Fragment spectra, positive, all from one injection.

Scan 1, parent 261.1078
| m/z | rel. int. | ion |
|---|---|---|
| 261.109 | 999 | C10H17N2O6+ (precursor) |
| 246.085 | 87 | C9H14N2O6+• |
| 243.136 | 9 |  |
| 243.102 | 61 |  |
| 243.079 | 8 |  |
| 225.088 | 13 | C10H13N2O4+ loss of 2 H2O |
| 217.105 | 17 |  |
| 217.086 | 23 |  |
| 215.104 | 13 | C9H15N2O4+ loss of CH2O2 |
| 213.087 | 36 | C9H13N2O4+ loss of CH4O2 |
| 202.095 | 99 |  |
| 201.125 | 9 |  |
| 199.073 | 8 |  |
| 198.061 | 9 |  |
| 172.043 | 14 |  |
| 167.082 | 30 | C8H11N2O2+ loss of C2H6O4 |
| 154.074 | 9 |  |
| 153.066 | 33 | C7H9N2O2+ loss of C3H8O4 |
| 148.080 | 8 |  |
| 148.061 | 45 | C5H10NO4+ loss of C5H7NO2 |
| 140.071 | 8 | C7H10NO2+ loss of C3H7NO4 |
| 130.050 | 17 | C5H8NO3+ loss of C5H9NO3 |
| 126.055 | 16 | C6H8NO2+ loss of C4H9NO4 |
| 120.081 | 10 | C8H10N+ loss of C2H7NO6 |
| 100.113 | 15 | C6H14N+ loss of C4H3NO6 |
| 95.086 | 9 | C7H11+ loss of C3H6N2O6 |
| 87.100 | 8 |  |
| 86.097 | 169 | C5H12N+ loss of C5H5NO6 |
Identity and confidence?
Ion C10H17N2O6+, likely [M+H]+ of C10H16N2O6; structure open. Class: Carboxylic acids and derivatives. Confidence 0.96. tR 0.9 min.

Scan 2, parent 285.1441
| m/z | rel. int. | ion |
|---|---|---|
| 285.145 | 999 | C13H21N2O5+ (precursor) |
| 270.121 | 143 | C12H18N2O5+• |
| 267.134 | 12 | C13H19N2O4+ loss of H2O |
| 267.097 | 6 |  |
| 252.111 | 15 |  |
| 249.124 | 7 |  |
| 241.082 | 158 | C10H13N2O5+ loss of C3H8 |
| 239.139 | 11 |  |
| 239.103 | 29 | C11H15N2O4+ loss of C2H6O |
| 237.124 | 7 |  |
| 226.131 | 122 | C11H18N2O3+• |
| 225.124 | 13 |  |
| 224.115 | 9 |  |
| 211.108 | 7 |  |
| 197.092 | 275 | C9H13N2O3+ loss of C4H8O2 |
| 195.113 | 18 | C10H15N2O2+ loss of C3H6O3 |
| 169.098 | 6 |  |
| 153.059 | 16 |  |
| 153.041 | 36 |  |
| 152.057 | 24 |  |
| 142.105 | 6 |  |
| 141.102 | 6 |  |
| 138.055 | 12 | C7H8NO2+ loss of C6H13NO3 |
| 111.044 | 6 |  |
| 97.029 | 10 |  |
| 95.086 | 6 |  |
| 95.049 | 7 |  |
| 81.070 | 6 |  |
Identity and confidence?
Palythene, C13H20N2O5, [M+H]+, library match (level 2). SMILES CC=CNC1=C(OC)C(=NCC(=O)O)CC(O)(CO)C1 Alternative with the same formula: CCC=NC1=C(OC)C(=NCC(=O)O)CC(O)(CO)C1. tR 1.0 min.

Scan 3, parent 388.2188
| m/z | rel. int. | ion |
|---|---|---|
| 371.193 | 49 | C16H27N4O6+ loss of NH3 |
| 370.209 | 318 | C16H28N5O5+ loss of H2O |
| 260.161 | 66 | C11H22N3O4+ loss of C5H8N2O2 |
| 242.150 | 185 | C11H20N3O3+ loss of C5H10N2O3 |
| 225.123 | 96 | C11H17N2O3+ loss of C5H13N3O3 |
| 224.139 | 338 | C11H18N3O2+ loss of C5H12N2O4 |
| 214.155 | 275 | C10H20N3O2+ loss of C6H10N2O4 |
| 203.108 | 48 |  |
| 200.103 | 41 | C8H14N3O3+ loss of C8H16N2O3 |
| 197.129 | 451 | C10H17N2O2+ loss of C6H13N3O4 |
| 196.145 | 682 | C10H18N3O+ loss of C6H12N2O5 |
| 171.113 | 50 | C8H15N2O2+ |
| 169.134 | 45 | C9H17N2O+ |
| 159.082 | 62 |  |
| 147.076 | 999 | C5H11N2O3+ |
| 143.118 | 35 |  |
| 141.066 | 53 | C6H9N2O2+ |
| 133.086 | 46 |  |
| 130.050 | 629 | C5H8NO3+ |
| 129.103 | 35 |  |
| 129.066 | 193 | C5H9N2O2+ |
| 115.056 | 90 |  |
| 102.056 | 81 | C4H8NO2+ |
| 101.071 | 156 | C4H9N2O+ |
| 89.060 | 70 | C4H9O2+ |
| 86.097 | 321 | C5H12N+ |
| 84.045 | 362 | C4H6NO+ |
| 83.061 | 143 | C4H7N2+ |
Identity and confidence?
Ion C16H30N5O6+, likely [M+H]+ of C16H29N5O6; structure open. Class: Polypeptides. Confidence 0.99. tR 1.0 min.
Candidates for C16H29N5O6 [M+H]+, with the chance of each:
- Gln-Leu-Gln, CC(C)CC(NC(=O)C(N)CCC(N)=O)C(=O)NC(CCC(N)=O)C(=O)O (0.43)
- Gln-Ile-Gln, CCC(C)C(NC(=O)C(N)CCC(N)=O)C(=O)NC(CCC(N)=O)C(=O)O (0.06)
- other (0.51)

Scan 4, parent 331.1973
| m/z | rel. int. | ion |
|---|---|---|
| 313.184 | 84 |  |
| 267.133 | 63 |  |
| 260.161 | 61 | C11H22N3O4+ loss of C3H5NO |
| 242.150 | 184 | C11H20N3O3+ loss of C3H7NO2 |
| 225.124 | 79 | C11H17N2O3+ loss of C3H10N2O2 |
| 201.089 | 64 |  |
| 197.128 | 242 | C10H17N2O2+ loss of C4H10N2O3 |
| 196.144 | 138 | C10H18N3O+ loss of C4H9NO4 |
| 189.123 | 246 | C8H17N2O3+ loss of C6H10N2O2 |
| 185.128 | 164 | C9H17N2O2+ loss of C5H10N2O3 |
| 171.113 | 240 | C8H15N2O2+ loss of C6H12N2O3 |
| 161.092 | 252 | C6H13N2O3+ loss of C8H14N2O2 |
| 157.133 | 499 | C8H17N2O+ loss of C6H10N2O4 |
| 147.076 | 999 | C5H11N2O3+ loss of C9H16N2O2 |
| 143.118 | 360 | C7H15N2O+ loss of C7H12N2O4 |
| 143.081 | 193 | C6H11N2O2+ loss of C8H16N2O3 |
| 131.118 | 70 | C6H15N2O+ |
| 130.050 | 567 | C5H8NO3+ |
| 129.102 | 153 | C6H13N2O+ |
| 129.066 | 89 | C5H9N2O2+ |
| 115.087 | 122 | C5H11N2O+ |
| 109.065 | 72 | C7H9O+ |
| 105.070 | 66 | C8H9+ |
| 101.071 | 92 | C4H9N2O+ |
| 90.056 | 94 | C3H8NO2+ |
| 86.097 | 919 | C5H12N+ |
| 84.081 | 100 | C5H10N+ |
| 84.045 | 153 | C4H6NO+ |
Annotation?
Ion C14H27N4O5+, likely [M+H]+ of C14H26N4O5; structure open. Class: Polypeptides. Confidence 0.97. tR 1.1 min.

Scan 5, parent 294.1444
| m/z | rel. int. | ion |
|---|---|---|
| 294.141 | 393 |  |
| 277.117 | 107 |  |
| 276.162 | 21 |  |
| 276.131 | 46 |  |
| 223.096 | 25 |  |
| 221.118 | 70 |  |
| 203.107 | 43 |  |
| 201.032 | 23 |  |
| 165.102 | 60 | C9H13N2O+ loss of C5H7NO3 |
| 165.055 | 25 |  |
| 161.096 | 32 |  |
| 156.102 | 26 |  |
| 152.057 | 41 |  |
| 147.076 | 663 | C5H11N2O3+ loss of C9H9NO |
| 131.049 | 29 | C9H7O+ loss of C5H13N3O3 |
| 130.050 | 431 | C5H8NO3+ loss of C9H12N2O |
| 123.081 | 25 |  |
| 120.081 | 999 | C8H10N+ loss of C6H10N2O4 |
| 111.044 | 28 |  |
| 107.086 | 22 |  |
| 103.055 | 23 |  |
| 101.071 | 31 | C4H9N2O+ loss of C10H11NO3 |
| 100.113 | 208 |  |
| 99.044 | 21 |  |
| 95.050 | 26 |  |
| 93.070 | 27 |  |
| 87.045 | 29 |  |
| 84.045 | 102 | C4H6NO+ |
Which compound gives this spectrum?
[M+H]+ of C14H19N3O4. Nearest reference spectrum Phe-Gln, NC(=O)CCC(NC(=O)C(N)Cc1ccccc1)C(=O)O; the fit is partial, so an isomer is as likely. (Carboxylic acids and derivatives). tR 1.2 min.

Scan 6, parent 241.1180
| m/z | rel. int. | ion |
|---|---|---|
| 241.119 | 112 | C11H17N2O4+ (precursor) |
| 223.108 | 999 | C11H15N2O3+ loss of H2O |
| 211.108 | 110 | C10H15N2O3+ loss of CH2O |
| 208.084 | 234 | C10H12N2O3+• |
| 205.122 | 38 |  |
| 196.126 | 147 |  |
| 195.122 | 39 |  |
| 181.098 | 88 | C9H13N2O2+ loss of C2H4O2 |
| 176.058 | 42 |  |
| 167.070 | 33 |  |
| 166.074 | 46 |  |
| 163.112 | 21 |  |
| 163.087 | 386 | C9H11N2O+ loss of C2H6O3 |
| 151.087 | 216 | C8H11N2O+ loss of C3H6O3 |
| 149.071 | 189 | C8H9N2O+ loss of C3H8O3 |
| 148.063 | 25 |  |
| 136.063 | 37 |  |
| 135.081 | 22 |  |
| 134.089 | 32 |  |
| 133.086 | 26 |  |
| 125.096 | 41 | C8H13O+ loss of C3H4N2O3 |
| 123.081 | 31 |  |
| 121.102 | 34 |  |
| 107.086 | 54 | C8H11+ loss of C3H6N2O4 |
| 99.045 | 22 |  |
| 95.086 | 23 |  |
| 90.064 | 32 |  |
| 89.060 | 60 | C4H9O2+ loss of C7H8N2O2 |
Identity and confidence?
Ion C11H17N2O4+, likely [M+H]+ of C11H16N2O4; structure open. Confidence 0.99. tR 1.3 min.

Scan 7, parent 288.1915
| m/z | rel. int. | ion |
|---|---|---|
| 271.177 | 17 |  |
| 270.096 | 19 |  |
| 253.143 | 24 |  |
| 253.107 | 29 |  |
| 253.071 | 23 |  |
| 239.127 | 18 |  |
| 235.097 | 23 |  |
| 228.170 | 17 |  |
| 213.159 | 144 | C11H21N2O2+ loss of C2H5NO2 |
| 199.144 | 366 | C10H19N2O2+ loss of C3H7NO2 |
| 189.123 | 182 | C8H17N2O3+ loss of C5H9NO |
| 185.165 | 383 | C10H21N2O+ loss of C3H5NO3 |
| 175.121 | 25 |  |
| 175.107 | 73 |  |
| 171.149 | 999 | C9H19N2O+ loss of C4H7NO3 |
| 151.077 | 18 |  |
| 146.117 | 17 |  |
| 144.066 | 20 |  |
| 143.118 | 18 |  |
| 125.060 | 16 |  |
| 116.071 | 28 |  |
| 111.081 | 18 |  |
| 111.044 | 22 |  |
| 100.076 | 17 |  |
| 99.045 | 23 |  |
| 86.097 | 580 | C5H12N+ |
| 84.045 | 26 |  |
| 81.071 | 18 |  |
Best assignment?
Ion C13H26N3O4+, likely [M+H]+ of C13H25N3O4; structure open. Class: Polypeptides. Confidence 0.98. tR 1.3 min.

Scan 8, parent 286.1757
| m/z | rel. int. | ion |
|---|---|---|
| 271.124 | 213 |  |
| 268.082 | 18 |  |
| 251.164 | 23 |  |
| 251.126 | 16 |  |
| 251.092 | 24 |  |
| 242.085 | 190 |  |
| 241.082 | 57 |  |
| 240.107 | 19 |  |
| 227.135 | 188 |  |
| 215.139 | 158 | C10H19N2O3+ loss of C3H5NO |
| 198.095 | 325 |  |
| 197.092 | 143 | C9H13N2O3+ loss of C4H11NO |
| 196.116 | 21 |  |
| 187.108 | 143 | C8H15N2O3+ loss of C5H9NO |
| 183.114 | 18 |  |
| 173.092 | 78 | C7H13N2O3+ loss of C6H11NO |
| 171.113 | 103 | C8H15N2O2+ loss of C5H9NO2 |
| 169.133 | 17 |  |
| 169.097 | 36 |  |
| 143.118 | 270 | C7H15N2O+ loss of C6H9NO3 |
| 141.102 | 60 | C7H13N2O+ loss of C6H11NO3 |
| 140.082 | 264 | C6H10N3O+ loss of C7H14O3 |
| 116.071 | 999 | C5H10NO2+ loss of C8H14N2O2 |
| 109.065 | 22 |  |
| 95.050 | 27 |  |
| 93.070 | 18 |  |
| 87.045 | 24 |  |
| 86.097 | 45 | C5H12N+ |
What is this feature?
Ion C13H24N3O4+, likely [M+H]+ of C13H23N3O4; structure open. Confidence 0.99. tR 1.4 min.

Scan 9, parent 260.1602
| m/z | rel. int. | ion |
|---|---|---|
| 260.164 | 50 | C11H22N3O4+ (precursor) |
| 243.134 | 378 | C11H19N2O4+ loss of NH3 |
| 243.087 | 30 |  |
| 242.150 | 999 | C11H20N3O3+ loss of H2O |
| 242.105 | 52 |  |
| 225.111 | 27 |  |
| 225.076 | 50 |  |
| 207.102 | 34 |  |
| 207.065 | 28 |  |
| 197.129 | 505 | C10H17N2O2+ loss of CH5NO2 |
| 196.145 | 150 | C10H18N3O+ loss of CH2O2 + H2O |
| 189.124 | 42 | C8H17N2O3+ loss of C3H5NO |
| 185.129 | 73 | C9H17N2O2+ loss of C2H5NO2 |
| 183.102 | 31 |  |
| 179.070 | 50 |  |
| 171.113 | 115 | C8H15N2O2+ loss of C3H7NO2 |
| 165.091 | 30 |  |
| 157.134 | 394 | C8H17N2O+ loss of C3H5NO3 |
| 143.118 | 458 | C7H15N2O+ loss of C4H7NO3 |
| 141.065 | 28 |  |
| 132.102 | 324 | C6H14NO2+ loss of C5H8N2O2 |
| 129.066 | 110 | C5H9N2O2+ loss of C6H13NO2 |
| 101.071 | 90 | C4H9N2O+ loss of C7H13NO3 |
| 99.045 | 25 |  |
| 93.070 | 28 |  |
| 86.097 | 994 | C5H12N+ loss of C6H10N2O4 |
| 84.045 | 318 | C4H6NO+ loss of C7H16N2O3 |
| 83.061 | 310 | C4H7N2+ loss of C7H15NO4 |
Annotation?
Ion C11H22N3O4+, likely [M+H]+ of C11H21N3O4; structure open. Class: Carboxylic acids and derivatives. Confidence 0.97. tR 1.4 min.
Candidates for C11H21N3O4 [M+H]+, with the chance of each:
- Gln-Ile, CCC(C)C(NC(=O)C(N)CCC(N)=O)C(=O)O (0.10)
- Gln-Leu, CC(C)CC(NC(=O)C(N)CCC(N)=O)C(=O)O (0.06)
- other (0.84)

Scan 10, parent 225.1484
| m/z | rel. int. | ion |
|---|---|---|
| 225.150 | 534 | C13H21O3+ (precursor) |
| 207.138 | 788 | C13H19O2+ loss of H2O |
| 189.127 | 581 | C13H17O+ loss of 2 H2O |
| 171.117 | 326 | C13H15+ loss of 3 H2O |
| 167.107 | 330 | C10H15O2+ loss of C3H6O |
| 165.128 | 334 | C11H17O+ loss of C2H4O2 |
| 165.091 | 629 | C10H13O2+ loss of C3H8O |
| 161.133 | 346 | C12H17+ loss of CH2O2 + H2O |
| 161.096 | 352 | C11H13O+ loss of C2H8O2 |
| 151.075 | 352 | C9H11O2+ loss of C4H10O |
| 149.096 | 561 | C10H13O+ loss of C3H8O2 |
| 147.117 | 397 | C11H15+ loss of C2H6O3 |
| 147.081 | 569 | C10H11O+ loss of C3H10O2 |
| 137.096 | 475 | C9H13O+ loss of C4H8O2 |
| 133.101 | 348 |  |
| 123.117 | 999 | C9H15+ loss of C4H6O3 |
| 123.081 | 661 |  |
| 121.101 | 568 |  |
| 119.086 | 617 | C9H11+ loss of C4H10O3 |
| 109.102 | 862 | C8H13+ loss of C5H8O3 |
| 109.065 | 556 | C7H9O+ loss of C6H12O2 |
| 107.086 | 489 | C8H11+ loss of C5H10O3 |
| 105.070 | 382 | C8H9+ loss of C5H12O3 |
| 99.045 | 722 | C5H7O2+ loss of C8H14O |
| 95.086 | 454 | C7H11+ loss of C6H10O3 |
| 93.070 | 350 | C7H9+ loss of C6H12O3 |
| 85.029 | 859 | C4H5O2+ loss of C9H16O |
| 81.070 | 526 | C6H9+ loss of C7H12O3 |
What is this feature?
Ion C13H21O3+, likely [M+H]+ of C13H20O3; structure open. Confidence 0.90. tR 1.4 min.

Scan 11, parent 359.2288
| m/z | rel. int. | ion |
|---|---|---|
| 344.159 | 67 |  |
| 313.140 | 28 |  |
| 300.168 | 129 | C14H24N2O5+• |
| 271.129 | 211 | C12H19N2O5+ loss of C4H12N2 |
| 260.161 | 46 | C11H22N3O4+ loss of C5H9NO |
| 251.141 | 24 |  |
| 246.146 | 84 | C10H20N3O4+ loss of C6H11NO |
| 245.112 | 194 |  |
| 227.175 | 33 |  |
| 227.139 | 254 | C11H19N2O3+ loss of C5H12N2O2 |
| 213.160 | 114 | C11H21N2O2+ loss of C5H10N2O3 |
| 203.106 | 29 |  |
| 200.115 | 28 |  |
| 199.180 | 112 | C11H23N2O+ loss of C5H8N2O4 |
| 199.145 | 31 |  |
| 186.100 | 62 |  |
| 185.165 | 400 | C10H21N2O+ loss of C6H10N2O4 |
| 171.149 | 41 | C9H19N2O+ loss of C7H12N2O4 |
| 171.113 | 36 |  |
| 147.077 | 999 | C5H11N2O3+ |
| 143.118 | 32 |  |
| 130.050 | 576 | C5H8NO3+ |
| 116.072 | 27 |  |
| 105.070 | 30 |  |
| 101.071 | 46 | C4H9N2O+ |
| 95.049 | 31 |  |
| 86.097 | 644 | C5H12N+ |
| 84.045 | 120 | C4H6NO+ |
What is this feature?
Ion C16H31N4O5+, likely [M+H]+ of C16H30N4O5; structure open. Class: Polypeptides. Confidence 0.94. tR 1.5 min.

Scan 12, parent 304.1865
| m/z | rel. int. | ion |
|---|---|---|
| 304.191 | 64 | C13H26N3O5+ (precursor) |
| 286.176 | 105 | C13H24N3O4+ loss of H2O |
| 269.102 | 66 |  |
| 269.065 | 37 |  |
| 251.091 | 49 |  |
| 233.081 | 52 |  |
| 223.096 | 50 |  |
| 215.139 | 278 | C10H19N2O3+ loss of C3H7NO2 |
| 205.086 | 59 |  |
| 201.123 | 173 | C9H17N2O3+ loss of C4H9NO2 |
| 191.103 | 87 | C7H15N2O4+ loss of C6H11NO |
| 187.144 | 973 | C9H19N2O2+ loss of C4H7NO3 |
| 185.129 | 215 | C9H17N2O2+ loss of C4H9NO3 |
| 173.092 | 133 | C7H13N2O3+ loss of C6H13NO2 |
| 159.113 | 101 | C7H15N2O2+ loss of C6H11NO3 |
| 157.134 | 519 | C8H17N2O+ loss of C5H9NO4 |
| 145.064 | 29 |  |
| 143.118 | 141 | C7H15N2O+ loss of C6H11NO4 |
| 142.123 | 75 | C8H16NO+ loss of C5H10N2O4 |
| 130.050 | 30 |  |
| 125.060 | 30 |  |
| 120.066 | 66 | C4H10NO3+ loss of C9H16N2O2 |
| 111.045 | 29 |  |
| 101.071 | 166 | C4H9N2O+ |
| 97.065 | 38 |  |
| 95.050 | 32 |  |
| 86.097 | 999 | C5H12N+ |
| 84.045 | 40 | C4H6NO+ |
Best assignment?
Ion C13H26N3O5+, likely [M+H]+ of C13H25N3O5; structure open. Class: Polypeptides. Confidence 0.98. tR 1.5 min.
Candidates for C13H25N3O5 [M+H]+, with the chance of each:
- Leu-Ala-Thr, CC(C)CC(N)C(=O)NC(C)C(=O)NC(C(=O)O)C(C)O (0.11)
- other (0.89)

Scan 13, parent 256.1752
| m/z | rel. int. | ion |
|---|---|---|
| 250.939 | 11 |  |
| 239.149 | 821 | C10H23O6+ loss of NH3 |
| 232.928 | 25 |  |
| 195.123 | 49 | C8H19O5+ (*OCCOCCOCCOCCO) |
| 177.112 | 96 | C8H17O4+ (*CCOCCOCCOCCO) |
| 167.085 | 11 |  |
| 151.097 | 67 | C6H15O4+ (*OCCOCCOCCO) |
| 133.086 | 703 |  |
| 107.071 | 19 |  |
| 89.060 | 999 | C4H9O2+ (*CCOCCO) |
| 87.045 | 16 |  |
| 84.960 | 11 |  |
Which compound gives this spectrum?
C10H22O6, seen as [M+NH4]+; assigned to pentaethylene glycol, OCCOCCOCCOCCOCCO. Class: Organooxygen compounds. Confidence 0.91. tR 1.7 min.
Candidates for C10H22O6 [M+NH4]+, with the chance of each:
- pentaethylene glycol, OCCOCCOCCOCCOCCO (0.91)
- other (0.09)

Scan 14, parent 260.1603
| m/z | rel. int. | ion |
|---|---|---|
| 260.161 | 46 | C11H22N3O4+ (precursor) |
| 243.134 | 423 | C11H19N2O4+ loss of NH3 |
| 242.150 | 999 | C11H20N3O3+ loss of H2O |
| 225.125 | 40 |  |
| 198.113 | 16 |  |
| 197.128 | 440 | C10H17N2O2+ loss of CH5NO2 |
| 196.144 | 140 | C10H18N3O+ loss of CH2O2 + H2O |
| 171.113 | 48 | C8H15N2O2+ loss of C3H7NO2 |
| 165.091 | 11 |  |
| 157.134 | 12 |  |
| 143.118 | 206 | C7H15N2O+ loss of C4H7NO3 |
| 141.066 | 38 |  |
| 132.102 | 390 | C6H14NO2+ loss of C5H8N2O2 |
| 129.066 | 67 | C5H9N2O2+ loss of C6H13NO2 |
| 101.071 | 72 | C4H9N2O+ loss of C7H13NO3 |
| 86.097 | 490 | C5H12N+ loss of C6H10N2O4 |
| 84.045 | 322 | C4H6NO+ loss of C7H16N2O3 |
| 83.061 | 320 | C4H7N2+ loss of C7H15NO4 |
Annotation?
Ion C11H22N3O4+, likely [M+H]+ of C11H21N3O4; structure open. Confidence 0.99. tR 1.8 min.
Candidates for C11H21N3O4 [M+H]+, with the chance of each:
- Gln-Ile, CCC(C)C(NC(=O)C(N)CCC(N)=O)C(=O)O (0.10)
- Gln-Leu, CC(C)CC(NC(=O)C(N)CCC(N)=O)C(=O)O (0.06)
- other (0.84)

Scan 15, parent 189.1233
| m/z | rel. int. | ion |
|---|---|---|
| 189.127 | 137 |  |
| 171.116 | 39 |  |
| 161.096 | 14 |  |
| 156.093 | 22 |  |
| 153.091 | 10 |  |
| 147.117 | 14 |  |
| 147.080 | 18 |  |
| 145.101 | 16 |  |
| 143.118 | 477 | C7H15N2O+ loss of CH2O2 |
| 143.086 | 19 |  |
| 133.101 | 12 |  |
| 132.102 | 687 | C6H14NO2+ loss of C2H3NO |
| 125.060 | 13 |  |
| 119.086 | 19 |  |
| 115.039 | 12 |  |
| 111.044 | 18 |  |
| 107.086 | 10 |  |
| 105.070 | 17 |  |
| 101.060 | 12 |  |
| 97.065 | 11 |  |
| 93.070 | 10 |  |
| 87.045 | 11 |  |
| 86.097 | 999 | C5H12N+ loss of C3H5NO3 |
| 83.050 | 11 |  |
| 81.070 | 13 |  |
| 79.055 | 11 |  |
Identity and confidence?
Ion C8H17N2O3+, likely [M+H]+ of C8H16N2O3; structure open. Class: Carboxylic acids and derivatives. Confidence 0.97. tR 1.8 min.
Candidates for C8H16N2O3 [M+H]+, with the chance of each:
- Gly-Ile, CCC(C)C(NC(=O)CN)C(=O)O (0.15)
- Gly-Leu, CC(C)CC(NC(=O)CN)C(=O)O (0.12)
- other (0.73)

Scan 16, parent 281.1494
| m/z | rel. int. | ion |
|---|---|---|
| 281.149 | 713 | C14H21N2O4+ (precursor) |
| 263.137 | 93 |  |
| 263.101 | 127 |  |
| 245.128 | 76 | C14H17N2O2+ loss of 2 H2O |
| 235.144 | 72 | C13H19N2O2+ loss of CH2O2 |
| 235.104 | 64 |  |
| 221.116 | 54 |  |
| 217.123 | 55 |  |
| 203.108 | 73 | C13H15O2+ loss of CH6N2O2 |
| 189.128 | 54 | C13H17O+ loss of CH4N2O3 |
| 189.091 | 67 | C12H13O2+ loss of C2H8N2O2 |
| 182.081 | 541 | C9H12NO3+ loss of C5H9NO |
| 175.112 | 58 | C12H15O+ loss of C2H6N2O3 |
| 165.055 | 207 | C9H9O3+ loss of C5H12N2O |
| 161.096 | 76 | C11H13O+ loss of C3H8N2O3 |
| 147.080 | 54 | C10H11O+ loss of C4H10N2O3 |
| 136.076 | 999 | C8H10NO+ loss of C6H11NO3 |
| 123.080 | 347 |  |
| 122.072 | 118 |  |
| 120.081 | 62 | C8H10N+ loss of C6H11NO4 |
| 119.086 | 81 | C9H11+ loss of C5H10N2O4 |
| 119.049 | 76 | C8H7O+ loss of C6H14N2O3 |
| 109.065 | 54 | C7H9O+ loss of C7H12N2O3 |
| 105.070 | 68 | C8H9+ loss of C6H12N2O4 |
| 95.050 | 55 | C6H7O+ loss of C8H14N2O3 |
| 93.070 | 60 | C7H9+ loss of C7H12N2O4 |
| 91.055 | 79 | C7H7+ loss of C7H14N2O4 |
| 82.946 | 100 |  |
Which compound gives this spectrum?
Ion C14H21N2O4+, likely [M+H]+ of C14H20N2O4; structure open. Class: Carboxylic acids and derivatives. Confidence 0.92. tR 1.9 min.

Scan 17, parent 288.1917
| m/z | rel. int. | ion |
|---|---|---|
| 288.193 | 30 | C13H26N3O4+ (precursor) |
| 271.118 | 22 |  |
| 271.080 | 16 |  |
| 253.107 | 54 |  |
| 253.070 | 18 |  |
| 235.132 | 14 |  |
| 235.097 | 35 |  |
| 217.086 | 18 |  |
| 213.160 | 334 | C11H21N2O2+ loss of C2H5NO2 |
| 207.101 | 15 |  |
| 207.066 | 20 |  |
| 189.124 | 76 | C8H17N2O3+ loss of C5H9NO |
| 189.091 | 18 |  |
| 185.165 | 997 | C10H21N2O+ loss of C3H5NO3 |
| 179.070 | 18 |  |
| 175.108 | 142 | C7H15N2O3+ loss of C6H11NO |
| 171.113 | 46 | C8H15N2O2+ loss of C5H11NO2 |
| 163.074 | 14 |  |
| 157.133 | 16 |  |
| 144.066 | 17 |  |
| 143.118 | 84 | C7H15N2O+ loss of C6H11NO3 |
| 116.070 | 14 |  |
| 105.070 | 16 |  |
| 93.070 | 18 |  |
| 91.055 | 16 |  |
| 86.097 | 999 | C5H12N+ |
| 84.045 | 18 |  |
| 81.034 | 15 |  |
Annotation?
Ion C13H26N3O4+, likely [M+H]+ of C13H25N3O4; structure open. Class: Polypeptides. Confidence 0.97. tR 2.0 min.

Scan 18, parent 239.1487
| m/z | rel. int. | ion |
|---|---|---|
| 239.149 | 104 | C10H23O6+ (precursor) |
| 195.123 | 28 |  |
| 177.112 | 42 | C8H17O4+ loss of C2H6O2 |
| 151.096 | 38 |  |
| 133.086 | 462 |  |
| 107.071 | 19 |  |
| 89.060 | 999 | C4H9O2+ loss of C6H14O4 |
| 87.045 | 15 |  |
Annotation?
The ion is C10H23O6+. Class: Organooxygen compounds. May be an in-source fragment. Confidence 1.00. tR 2.0 min.

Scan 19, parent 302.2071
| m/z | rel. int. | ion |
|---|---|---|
| 302.206 | 17 | C14H28N3O4+ (precursor) |
| 285.180 | 12 |  |
| 285.096 | 17 |  |
| 284.114 | 12 |  |
| 267.086 | 28 |  |
| 249.076 | 23 |  |
| 221.081 | 17 |  |
| 214.090 | 11 |  |
| 213.160 | 304 | C11H21N2O2+ loss of C3H7NO2 |
| 203.139 | 64 | C9H19N2O3+ loss of C5H9NO |
| 203.070 | 11 |  |
| 199.181 | 40 | C11H23N2O+ loss of C3H5NO3 |
| 189.124 | 69 | C8H17N2O3+ loss of C6H11NO |
| 185.165 | 861 | C10H21N2O+ loss of C4H7NO3 |
| 159.113 | 25 |  |
| 159.082 | 12 |  |
| 157.134 | 10 |  |
| 155.043 | 26 |  |
| 116.071 | 52 | C5H10NO2+ loss of C9H18N2O2 |
| 102.092 | 17 |  |
| 86.097 | 999 | C5H12N+ |
Annotation?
Ion C14H28N3O4+, likely [M+H]+ of C14H27N3O4; structure open. Class: Polypeptides. Confidence 0.98. tR 2.2 min.

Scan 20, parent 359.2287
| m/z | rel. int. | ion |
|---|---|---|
| 344.157 | 66 |  |
| 331.114 | 26 |  |
| 300.168 | 80 |  |
| 271.129 | 161 | C12H19N2O5+ loss of C4H12N2 |
| 270.181 | 16 |  |
| 260.161 | 15 |  |
| 246.145 | 49 | C10H20N3O4+ loss of C6H11NO |
| 245.113 | 146 | C10H17N2O5+ loss of C6H14N2 |
| 230.090 | 17 |  |
| 227.175 | 153 | C12H23N2O2+ loss of C4H8N2O3 |
| 227.139 | 179 | C11H19N2O3+ loss of C5H12N2O2 |
| 225.159 | 21 |  |
| 213.160 | 100 | C11H21N2O2+ loss of C5H10N2O3 |
| 209.093 | 14 |  |
| 200.116 | 21 |  |
| 199.181 | 470 | C11H23N2O+ loss of C5H8N2O4 |
| 189.123 | 144 | C8H17N2O3+ loss of C8H14N2O2 |
| 186.100 | 45 |  |
| 185.165 | 177 | C10H21N2O+ loss of C6H10N2O4 |
| 175.108 | 13 |  |
| 171.113 | 129 | C8H15N2O2+ loss of C8H16N2O3 |
| 157.133 | 18 |  |
| 147.076 | 37 |  |
| 143.118 | 174 | C7H15N2O+ |
| 133.061 | 170 | C4H9N2O3+ |
| 116.071 | 20 |  |
| 87.056 | 30 |  |
| 86.097 | 999 | C5H12N+ |
Annotation?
Ion C16H31N4O5+, likely [M+H]+ of C16H30N4O5; structure open. Class: Polypeptides. Confidence 0.95. tR 2.2 min.

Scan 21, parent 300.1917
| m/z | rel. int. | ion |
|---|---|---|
| 300.191 | 98 | C14H26N3O4+ (precursor) |
| 283.175 | 516 |  |
| 239.149 | 50 |  |
| 229.155 | 16 |  |
| 219.122 | 18 |  |
| 211.144 | 71 | C11H19N2O2+ loss of C3H7NO2 |
| 195.122 | 42 |  |
| 187.108 | 670 | C8H15N2O3+ loss of C6H11NO |
| 185.128 | 23 |  |
| 183.149 | 82 | C10H19N2O+ loss of C4H7NO3 |
| 183.113 | 43 | C9H15N2O2+ loss of C5H11NO2 |
| 179.118 | 36 |  |
| 177.112 | 170 |  |
| 159.082 | 20 |  |
| 157.133 | 37 |  |
| 151.097 | 15 |  |
| 141.103 | 14 |  |
| 133.086 | 598 |  |
| 131.070 | 14 |  |
| 116.071 | 188 | C5H10NO2+ loss of C9H16N2O2 |
| 115.056 | 13 |  |
| 107.071 | 21 |  |
| 98.061 | 14 |  |
| 90.055 | 25 |  |
| 89.060 | 999 |  |
| 87.045 | 68 | C4H7O2+ |
| 86.097 | 164 | C5H12N+ |
| 84.045 | 12 |  |
What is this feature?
Ion C14H26N3O4+, likely [M+H]+ of C14H25N3O4; structure open. Confidence 0.94. tR 2.3 min.

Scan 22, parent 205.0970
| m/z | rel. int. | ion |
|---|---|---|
| 205.097 | 24 | C11H13N2O2+ (precursor) |
| 188.071 | 999 | C11H10NO2+ loss of NH3 |
| 170.060 | 42 | C11H8NO+ loss of H2O + NH3 |
| 159.092 | 76 | C10H11N2+ loss of CH2O2 |
| 146.060 | 791 | C9H8NO+ loss of C2H5NO |
| 145.101 | 10 |  |
| 144.081 | 132 | C10H10N+ loss of CH3NO2 |
| 142.065 | 12 | C10H8N+ loss of CH5NO2 |
| 132.081 | 47 | C9H10N+ loss of C2H3NO2 |
| 130.065 | 12 | C9H8N+ loss of C2H5NO2 |
| 120.081 | 10 |  |
| 118.065 | 102 | C8H8N+ loss of C3H5NO2 |
| 117.070 | 11 |  |
| 85.029 | 12 |  |
Identity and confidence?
Neutral formula C11H12N2O2 ([M+H]+); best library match Tryptophan, SMILES NC(Cc1c[nH]c2ccccc12)C(=O)O. Ambiguous: O=C(O)CNCc1c[nH]c2ccccc12 fits too. Class: Organoheterocyclic compounds > Indoles and derivatives. tR 2.4 min.

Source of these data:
Source given for the study: environmental samples
Mass spectrometer: Q Exactive
Material: seawater dissolved organic matter
Extract: PPL solid-phase extraction
Dataset: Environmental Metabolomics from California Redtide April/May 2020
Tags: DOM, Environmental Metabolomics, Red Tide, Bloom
